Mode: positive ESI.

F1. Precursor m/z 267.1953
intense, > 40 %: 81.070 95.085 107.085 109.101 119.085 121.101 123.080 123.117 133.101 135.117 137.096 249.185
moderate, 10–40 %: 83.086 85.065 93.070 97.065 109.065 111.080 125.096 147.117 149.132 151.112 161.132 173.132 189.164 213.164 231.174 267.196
The ion is C16H27O3+. It comes off at 572 s.
Peak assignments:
81.070: C6H9+
83.086: C6H11+
85.065: C5H9O+
93.070: C7H9+
95.085: C7H11+
97.065: C6H9O+
107.085: C8H11+
109.065: C7H9O+
109.101: C8H13+
111.080: C7H11O+
119.085: C9H11+
123.117: C9H15+
125.096: C8H13O+
133.101: C10H13+
135.117: C10H15+
147.117: C11H15+
149.132: C11H17+
151.112: C10H15O+
161.132: C12H17+
173.132: C13H17+ (loss of C3H10O3)
189.164: C14H21+ (loss of C2H6O3)
213.164: C16H21+ (loss of 3 H2O)
231.174: C16H23O+ (loss of 2 H2O)
249.185: C16H25O2+ (loss of H2O)
267.196: precursor

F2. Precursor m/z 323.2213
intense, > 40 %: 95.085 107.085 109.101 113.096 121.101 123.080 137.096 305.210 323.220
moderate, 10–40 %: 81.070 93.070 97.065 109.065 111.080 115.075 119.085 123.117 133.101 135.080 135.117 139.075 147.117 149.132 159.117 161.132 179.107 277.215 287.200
The ion is C19H31O4+. It comes off at 574 s.
Peak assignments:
81.070: C6H9+
93.070: C7H9+
95.085: C7H11+
97.065: C6H9O+
107.085: C8H11+
109.065: C7H9O+
109.101: C8H13+
111.080: C7H11O+
113.096: C7H13O+
115.075: C6H11O2+
119.085: C9H11+
123.117: C9H15+
133.101: C10H13+
135.080: C9H11O+
135.117: C10H15+
139.075: C8H11O2+
147.117: C11H15+
149.132: C11H17+
159.117: C12H15+
161.132: C12H17+
179.107: C11H15O2+
277.215: C18H29O2+ (loss of CH2O2)
287.200: C19H27O2+ (loss of 2 H2O)
323.220: precursor

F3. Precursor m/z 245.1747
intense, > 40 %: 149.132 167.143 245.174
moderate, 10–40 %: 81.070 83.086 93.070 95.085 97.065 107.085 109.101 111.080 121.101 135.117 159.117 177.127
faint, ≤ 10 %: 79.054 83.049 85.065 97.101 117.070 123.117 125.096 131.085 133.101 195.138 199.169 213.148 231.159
Ion C13H25O4+, likely [M+H]+ of C13H24O4; structure open. It comes off at 575 s.
Peak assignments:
79.054: C6H7+
81.070: C6H9+
83.086: C6H11+
85.065: C5H9O+
93.070: C7H9+
95.085: C7H11+
97.065: C6H9O+
97.101: C7H13+
107.085: C8H11+
109.101: C8H13+
111.080: C7H11O+
125.096: C8H13O+
133.101: C10H13+
135.117: C10H15+
149.132: C11H17+ (loss of C2H8O4)
159.117: C12H15+ (loss of CH10O4)
167.143: C11H19O+ (loss of C2H6O3)
177.127: C12H17O+ (loss of CH8O3)
195.138: C12H19O2+ (loss of CH6O2)
199.169: C12H23O2+ (loss of CH2O2)
231.159: C12H23O4+ (loss of CH2)
245.174: precursor
Chance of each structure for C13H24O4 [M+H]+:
12-methoxy-12-oxododecanoic acid, COC(=O)CCCCCCCCCCC(=O)O, p=0.10
Brassylic acid, O=C(O)CCCCCCCCCCCC(=O)O, p=0.03
something else, p=0.87

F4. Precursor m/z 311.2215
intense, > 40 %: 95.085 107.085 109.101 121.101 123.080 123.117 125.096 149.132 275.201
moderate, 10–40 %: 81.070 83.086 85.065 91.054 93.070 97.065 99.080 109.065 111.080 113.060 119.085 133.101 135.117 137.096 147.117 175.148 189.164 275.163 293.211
The ion is C18H31O4+. It comes off at 577 s.
Peak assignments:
81.070: C6H9+
83.086: C6H11+
85.065: C5H9O+
91.054: C7H7+
93.070: C7H9+
95.085: C7H11+
97.065: C6H9O+
99.080: C6H11O+
107.085: C8H11+
109.065: C7H9O+
109.101: C8H13+
111.080: C7H11O+
113.060: C6H9O2+
119.085: C9H11+
123.117: C9H15+
125.096: C8H13O+
133.101: C10H13+
135.117: C10H15+
147.117: C11H15+
149.132: C11H17+
175.148: C13H19+
189.164: C14H21+
275.201: C18H27O2+ (loss of 2 H2O)
293.211: C18H29O3+ (loss of H2O)

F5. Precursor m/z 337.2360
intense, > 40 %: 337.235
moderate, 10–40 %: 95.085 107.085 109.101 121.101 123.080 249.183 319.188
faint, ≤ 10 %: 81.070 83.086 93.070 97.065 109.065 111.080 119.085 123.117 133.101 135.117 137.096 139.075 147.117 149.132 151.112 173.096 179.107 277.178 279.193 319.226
The ion is C20H33O4+. It comes off at 578 s.
Peak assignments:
81.070: C6H9+
83.086: C6H11+
93.070: C7H9+
95.085: C7H11+
97.065: C6H9O+
107.085: C8H11+
109.065: C7H9O+
109.101: C8H13+
111.080: C7H11O+
119.085: C9H11+
123.117: C9H15+
133.101: C10H13+
135.117: C10H15+
139.075: C8H11O2+
147.117: C11H15+
149.132: C11H17+
151.112: C10H15O+
173.096: C12H13O+
179.107: C11H15O2+
319.226: C20H31O3+ (loss of H2O)
337.235: precursor

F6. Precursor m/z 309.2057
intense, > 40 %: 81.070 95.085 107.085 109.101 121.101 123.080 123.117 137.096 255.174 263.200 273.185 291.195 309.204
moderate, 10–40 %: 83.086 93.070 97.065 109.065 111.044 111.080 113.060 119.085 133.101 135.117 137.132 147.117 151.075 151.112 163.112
The ion is C18H29O4+. It comes off at 579 s.
Peak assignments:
81.070: C6H9+
83.086: C6H11+
93.070: C7H9+
95.085: C7H11+
97.065: C6H9O+
107.085: C8H11+
109.065: C7H9O+
109.101: C8H13+
111.044: C6H7O2+
111.080: C7H11O+
113.060: C6H9O2+
119.085: C9H11+
123.117: C9H15+
133.101: C10H13+
135.117: C10H15+
137.132: C10H17+
147.117: C11H15+
151.075: C9H11O2+
151.112: C10H15O+
163.112: C11H15O+
255.174: C18H23O+ (loss of 3 H2O)
263.200: C17H27O2+ (loss of CH2O2)
273.185: C18H25O2+ (loss of 2 H2O)
291.195: C18H27O3+ (loss of H2O)
309.204: precursor

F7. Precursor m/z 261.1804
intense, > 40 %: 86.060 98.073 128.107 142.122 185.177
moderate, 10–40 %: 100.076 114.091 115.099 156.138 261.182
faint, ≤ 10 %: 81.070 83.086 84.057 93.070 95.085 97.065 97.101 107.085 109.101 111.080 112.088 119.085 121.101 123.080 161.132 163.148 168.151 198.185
Ion C12H25N2O4+, likely [M+H]+ of C12H24N2O4; structure open. It comes off at 580 s.
Peak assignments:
81.070: C6H9+
83.086: C6H11+
86.060: C4H8NO+
93.070: C7H9+
95.085: C7H11+
97.065: C6H9O+
97.101: C7H13+
100.076: C5H10NO+
107.085: C8H11+
109.101: C8H13+
111.080: C7H11O+
114.091: C6H12NO+
119.085: C9H11+
128.107: C7H14NO+
142.122: C8H16NO+
156.138: C9H18NO+
261.182: precursor

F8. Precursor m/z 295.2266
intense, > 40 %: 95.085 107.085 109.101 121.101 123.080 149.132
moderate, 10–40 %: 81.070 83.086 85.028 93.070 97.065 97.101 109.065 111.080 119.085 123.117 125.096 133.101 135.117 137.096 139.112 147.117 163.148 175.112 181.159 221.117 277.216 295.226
The ion is C18H31O3+. It comes off at 580 s.
Peak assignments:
81.070: C6H9+
83.086: C6H11+
85.028: C4H5O2+
93.070: C7H9+
95.085: C7H11+
97.065: C6H9O+
97.101: C7H13+
107.085: C8H11+
109.065: C7H9O+
109.101: C8H13+
111.080: C7H11O+
119.085: C9H11+
123.117: C9H15+
125.096: C8H13O+
133.101: C10H13+
135.117: C10H15+
139.112: C9H15O+
147.117: C11H15+
149.132: C11H17+
163.148: C12H19+
181.159: C12H21O+
277.216: C18H29O2+ (loss of H2O)
295.226: precursor

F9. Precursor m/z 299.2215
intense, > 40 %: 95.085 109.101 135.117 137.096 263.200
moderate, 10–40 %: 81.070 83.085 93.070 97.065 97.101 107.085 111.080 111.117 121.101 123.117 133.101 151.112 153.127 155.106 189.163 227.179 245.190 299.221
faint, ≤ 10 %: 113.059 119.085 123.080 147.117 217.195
The ion is C17H31O4+. It comes off at 581 s.
Peak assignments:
81.070: C6H9+
83.085: C6H11+
93.070: C7H9+
95.085: C7H11+
97.065: C6H9O+
97.101: C7H13+
107.085: C8H11+
109.101: C8H13+
111.080: C7H11O+
111.117: C8H15+
113.059: C6H9O2+
119.085: C9H11+
123.117: C9H15+
133.101: C10H13+
135.117: C10H15+
147.117: C11H15+
151.112: C10H15O+
153.127: C10H17O+
155.106: C9H15O2+
189.163: C14H21+
217.195: C16H25+ (loss of CH6O4)
227.179: C17H23+ (loss of H8O4)
245.190: C17H25O+ (loss of 3 H2O)
263.200: C17H27O2+ (loss of 2 H2O)
299.221: precursor

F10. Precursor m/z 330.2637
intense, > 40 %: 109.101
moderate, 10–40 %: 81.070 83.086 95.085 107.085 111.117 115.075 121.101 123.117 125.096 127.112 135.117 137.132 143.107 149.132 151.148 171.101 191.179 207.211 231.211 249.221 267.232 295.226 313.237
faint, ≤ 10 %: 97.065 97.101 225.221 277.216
Ion C18H36NO4+, likely [M+NH4]+ of C18H32O4; structure open. It comes off at 581 s.
Peak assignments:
81.070: C6H9+
83.086: C6H11+
95.085: C7H11+
97.065: C6H9O+
97.101: C7H13+
107.085: C8H11+
109.101: C8H13+
111.117: C8H15+
115.075: C6H11O2+
123.117: C9H15+
125.096: C8H13O+
127.112: C8H15O+
135.117: C10H15+
137.132: C10H17+
143.107: C8H15O2+
149.132: C11H17+
151.148: C11H19+
171.101: C9H15O3+
207.211: C15H27+
225.221: C15H29O+
231.211: C17H27+ (loss of CH9NO4)
249.221: C17H29O+ (loss of CH7NO3)
267.232: C17H31O2+ (loss of CH5NO2)
277.216: C18H29O2+ (loss of 2 H2O + NH3)
295.226: C18H31O3+ (loss of H2O + NH3)
313.237: C18H33O4+ (loss of NH3)

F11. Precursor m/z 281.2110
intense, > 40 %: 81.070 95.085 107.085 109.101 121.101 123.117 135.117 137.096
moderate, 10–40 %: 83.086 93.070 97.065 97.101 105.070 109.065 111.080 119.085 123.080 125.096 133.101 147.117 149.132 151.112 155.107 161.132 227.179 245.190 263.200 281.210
The ion is C17H29O3+. It comes off at 582 s.
Peak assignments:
81.070: C6H9+
83.086: C6H11+
93.070: C7H9+
95.085: C7H11+
97.065: C6H9O+
97.101: C7H13+
105.070: C8H9+
107.085: C8H11+
109.065: C7H9O+
109.101: C8H13+
111.080: C7H11O+
119.085: C9H11+
123.117: C9H15+
125.096: C8H13O+
133.101: C10H13+
135.117: C10H15+
147.117: C11H15+
149.132: C11H17+
151.112: C10H15O+
155.107: C9H15O2+
161.132: C12H17+
227.179: C17H23+ (loss of 3 H2O)
245.190: C17H25O+ (loss of 2 H2O)
263.200: C17H27O2+ (loss of H2O)
281.210: precursor

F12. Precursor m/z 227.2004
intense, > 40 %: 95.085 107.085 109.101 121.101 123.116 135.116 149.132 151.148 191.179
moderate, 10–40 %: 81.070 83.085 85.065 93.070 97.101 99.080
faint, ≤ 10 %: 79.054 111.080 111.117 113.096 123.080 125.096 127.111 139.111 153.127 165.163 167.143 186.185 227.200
The ion is C14H27O2+. It comes off at 583 s.
Peak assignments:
81.070: C6H9+
83.085: C6H11+
85.065: C5H9O+
93.070: C7H9+
95.085: C7H11+
97.101: C7H13+
99.080: C6H11O+
107.085: C8H11+
109.101: C8H13+
111.080: C7H11O+
111.117: C8H15+
113.096: C7H13O+
123.116: C9H15+
125.096: C8H13O+
127.111: C8H15O+
139.111: C9H15O+ (loss of C5H12O)
149.132: C11H17+ (loss of C3H10O2)
151.148: C11H19+ (loss of C3H8O2)
153.127: C10H17O+ (loss of C4H10O)
191.179: C14H23+ (loss of 2 H2O)
227.200: precursor

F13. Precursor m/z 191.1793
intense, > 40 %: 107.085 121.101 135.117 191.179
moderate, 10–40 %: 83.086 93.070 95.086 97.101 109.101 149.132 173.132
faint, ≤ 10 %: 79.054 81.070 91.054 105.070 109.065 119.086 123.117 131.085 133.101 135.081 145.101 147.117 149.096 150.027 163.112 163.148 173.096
The ion is C14H23+. It comes off at 585 s.
Peak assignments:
79.054: C6H7+
81.070: C6H9+
83.086: C6H11+
91.054: C7H7+
93.070: C7H9+ (loss of C7H14)
95.086: C7H11+ (loss of C7H12)
97.101: C7H13+ (loss of C7H10)
105.070: C8H9+ (loss of C6H14)
107.085: C8H11+ (loss of C6H12)
109.101: C8H13+ (loss of C6H10)
119.086: C9H11+ (loss of C5H12)
123.117: C9H15+ (loss of C5H8)
133.101: C10H13+ (loss of C4H10)
135.117: C10H15+ (loss of C4H8)
149.132: C11H17+ (loss of C3H6)
191.179: precursor

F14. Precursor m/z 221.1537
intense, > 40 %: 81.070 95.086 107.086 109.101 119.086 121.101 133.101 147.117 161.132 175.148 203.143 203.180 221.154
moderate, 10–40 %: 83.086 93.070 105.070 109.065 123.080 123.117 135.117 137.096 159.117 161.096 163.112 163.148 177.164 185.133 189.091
The ion is C14H21O2+. It comes off at 586 s.
Peak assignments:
81.070: C6H9+
83.086: C6H11+
93.070: C7H9+
95.086: C7H11+
105.070: C8H9+
107.086: C8H11+
109.065: C7H9O+
109.101: C8H13+
119.086: C9H11+
123.117: C9H15+ (loss of C5H6O2)
133.101: C10H13+ (loss of C4H8O2)
135.117: C10H15+ (loss of C4H6O2)
147.117: C11H15+ (loss of C3H6O2)
159.117: C12H15+ (loss of C2H6O2)
161.096: C11H13O+ (loss of C3H8O)
161.132: C12H17+ (loss of C2H4O2)
163.112: C11H15O+ (loss of C3H6O)
163.148: C12H19+ (loss of C2H2O2)
175.148: C13H19+ (loss of CH2O2)
177.164: C13H21+ (loss of CO2)
185.133: C14H17+ (loss of 2 H2O)
203.143: C14H19O+ (loss of H2O)
221.154: precursor

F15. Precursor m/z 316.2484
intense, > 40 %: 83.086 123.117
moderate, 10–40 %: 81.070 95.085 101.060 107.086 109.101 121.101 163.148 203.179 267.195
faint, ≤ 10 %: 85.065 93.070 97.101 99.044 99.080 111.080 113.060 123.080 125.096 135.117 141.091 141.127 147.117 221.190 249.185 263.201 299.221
The ion is C17H34NO4+. It comes off at 587 s.
Peak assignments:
81.070: C6H9+
83.086: C6H11+
85.065: C5H9O+
93.070: C7H9+
95.085: C7H11+
97.101: C7H13+
99.044: C5H7O2+
99.080: C6H11O+
101.060: C5H9O2+
107.086: C8H11+
109.101: C8H13+
111.080: C7H11O+
113.060: C6H9O2+
123.117: C9H15+
125.096: C8H13O+
135.117: C10H15+
141.091: C8H13O2+
141.127: C9H17O+
147.117: C11H15+
163.148: C12H19+
203.179: C15H23+
221.190: C15H25O+ (loss of C2H9NO3)
249.185: C16H25O2+ (loss of CH9NO2)
263.201: C17H27O2+ (loss of 2 H2O + NH3)
267.195: C16H27O3+ (loss of CH7NO)
299.221: C17H31O4+ (loss of NH3)

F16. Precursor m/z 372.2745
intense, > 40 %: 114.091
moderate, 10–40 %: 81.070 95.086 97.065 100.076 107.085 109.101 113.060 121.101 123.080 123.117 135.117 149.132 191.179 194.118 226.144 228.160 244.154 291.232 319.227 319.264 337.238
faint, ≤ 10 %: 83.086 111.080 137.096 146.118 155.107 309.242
Best ion formula, uncertain: C20H38NO5+. It comes off at 588 s.
Peak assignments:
81.070: C6H9+
83.086: C6H11+
95.086: C7H11+
97.065: C6H9O+
100.076: C5H10NO+
107.085: C8H11+
109.101: C8H13+
111.080: C7H11O+
113.060: C6H9O2+
114.091: C6H12NO+
123.117: C9H15+
135.117: C10H15+
146.118: C7H16NO2+
149.132: C11H17+
155.107: C9H15O2+
191.179: C14H23+
194.118: C11H16NO2+
226.144: C12H20NO3+
228.160: C12H22NO3+
244.154: C12H22NO4+
291.232: C19H31O2+ (loss of CH7NO3)
309.242: C19H33O3+ (loss of CH5NO2)
319.227: C20H31O3+ (loss of 2 H2O + NH3)
337.238: C20H33O4+ (loss of H2O + NH3)

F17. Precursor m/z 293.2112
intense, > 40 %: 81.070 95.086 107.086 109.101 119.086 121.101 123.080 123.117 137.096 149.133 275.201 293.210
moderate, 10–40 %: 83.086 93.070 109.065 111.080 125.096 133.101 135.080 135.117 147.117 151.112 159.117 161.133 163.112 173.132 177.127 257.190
The ion is C18H29O3+. It comes off at 590 s.
Peak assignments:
81.070: C6H9+
83.086: C6H11+
93.070: C7H9+
95.086: C7H11+
107.086: C8H11+
109.065: C7H9O+
109.101: C8H13+
111.080: C7H11O+
119.086: C9H11+
123.117: C9H15+
125.096: C8H13O+
133.101: C10H13+
135.080: C9H11O+
135.117: C10H15+
147.117: C11H15+
149.133: C11H17+
151.112: C10H15O+
159.117: C12H15+
161.133: C12H17+
163.112: C11H15O+
173.132: C13H17+
177.127: C12H17O+
257.190: C18H25O+ (loss of 2 H2O)
275.201: C18H27O2+ (loss of H2O)
293.210: precursor

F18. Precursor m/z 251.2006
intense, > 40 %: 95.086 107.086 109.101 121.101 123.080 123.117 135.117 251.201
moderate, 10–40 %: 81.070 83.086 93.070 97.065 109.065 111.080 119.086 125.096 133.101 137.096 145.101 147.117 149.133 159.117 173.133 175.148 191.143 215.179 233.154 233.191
The ion is C16H27O2+. It comes off at 590 s.
Peak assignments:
81.070: C6H9+
83.086: C6H11+
93.070: C7H9+
95.086: C7H11+
97.065: C6H9O+
107.086: C8H11+
109.065: C7H9O+
109.101: C8H13+
111.080: C7H11O+
119.086: C9H11+
123.117: C9H15+
125.096: C8H13O+
133.101: C10H13+
135.117: C10H15+
147.117: C11H15+
149.133: C11H17+
173.133: C13H17+ (loss of C3H10O2)
175.148: C13H19+ (loss of C3H8O2)
191.143: C13H19O+ (loss of C3H8O)
215.179: C16H23+ (loss of 2 H2O)
233.191: C16H25O+ (loss of H2O)
251.201: precursor

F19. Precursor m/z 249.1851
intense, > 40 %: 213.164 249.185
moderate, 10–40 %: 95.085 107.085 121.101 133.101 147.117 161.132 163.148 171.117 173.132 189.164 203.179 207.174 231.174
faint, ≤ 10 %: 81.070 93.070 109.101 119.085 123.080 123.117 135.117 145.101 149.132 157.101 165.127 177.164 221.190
The ion is C16H25O2+. It comes off at 595 s.
Peak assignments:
81.070: C6H9+
93.070: C7H9+
95.085: C7H11+
107.085: C8H11+
109.101: C8H13+
119.085: C9H11+
123.117: C9H15+
133.101: C10H13+
135.117: C10H15+
145.101: C11H13+
147.117: C11H15+
149.132: C11H17+
161.132: C12H17+ (loss of C4H8O2)
163.148: C12H19+ (loss of C4H6O2)
165.127: C11H17O+ (loss of C5H8O)
171.117: C13H15+ (loss of C3H10O2)
173.132: C13H17+ (loss of C3H8O2)
177.164: C13H21+ (loss of C3H4O2)
189.164: C14H21+ (loss of C2H4O2)
203.179: C15H23+ (loss of CH2O2)
207.174: C14H23O+ (loss of C2H2O)
213.164: C16H21+ (loss of 2 H2O)
221.190: C15H25O+ (loss of CO)
231.174: C16H23O+ (loss of H2O)
249.185: precursor

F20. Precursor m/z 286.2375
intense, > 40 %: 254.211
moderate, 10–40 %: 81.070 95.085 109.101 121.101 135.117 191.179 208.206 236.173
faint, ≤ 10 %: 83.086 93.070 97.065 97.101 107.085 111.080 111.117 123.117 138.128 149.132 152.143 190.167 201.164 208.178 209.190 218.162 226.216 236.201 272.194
Ion C16H32NO3+, likely [M+H]+ of C16H31NO3; structure open. It comes off at 601 s.
Peak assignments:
81.070: C6H9+
83.086: C6H11+
93.070: C7H9+
95.085: C7H11+
97.101: C7H13+
107.085: C8H11+
109.101: C8H13+
111.080: C7H11O+
111.117: C8H15+
123.117: C9H15+
135.117: C10H15+
138.128: C9H16N+
149.132: C11H17+
152.143: C10H18N+
191.179: C14H23+ (loss of C2H9NO3)
201.164: C15H21+ (loss of CH11NO3)
208.206: C14H26N+ (loss of C2H6O3)
209.190: C14H25O+ (loss of C2H7NO2)
236.201: C15H26NO+ (loss of CH6O2)
254.211: C15H28NO2+ (loss of CH4O)

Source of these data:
Source given for the study: environmental samples
Mass spectrometer: Q Exactive
Preparation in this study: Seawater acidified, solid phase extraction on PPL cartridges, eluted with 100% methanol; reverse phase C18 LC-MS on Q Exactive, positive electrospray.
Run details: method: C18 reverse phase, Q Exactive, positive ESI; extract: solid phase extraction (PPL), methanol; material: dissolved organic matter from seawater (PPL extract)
Dataset: Lab ETNP 2017 and 2018
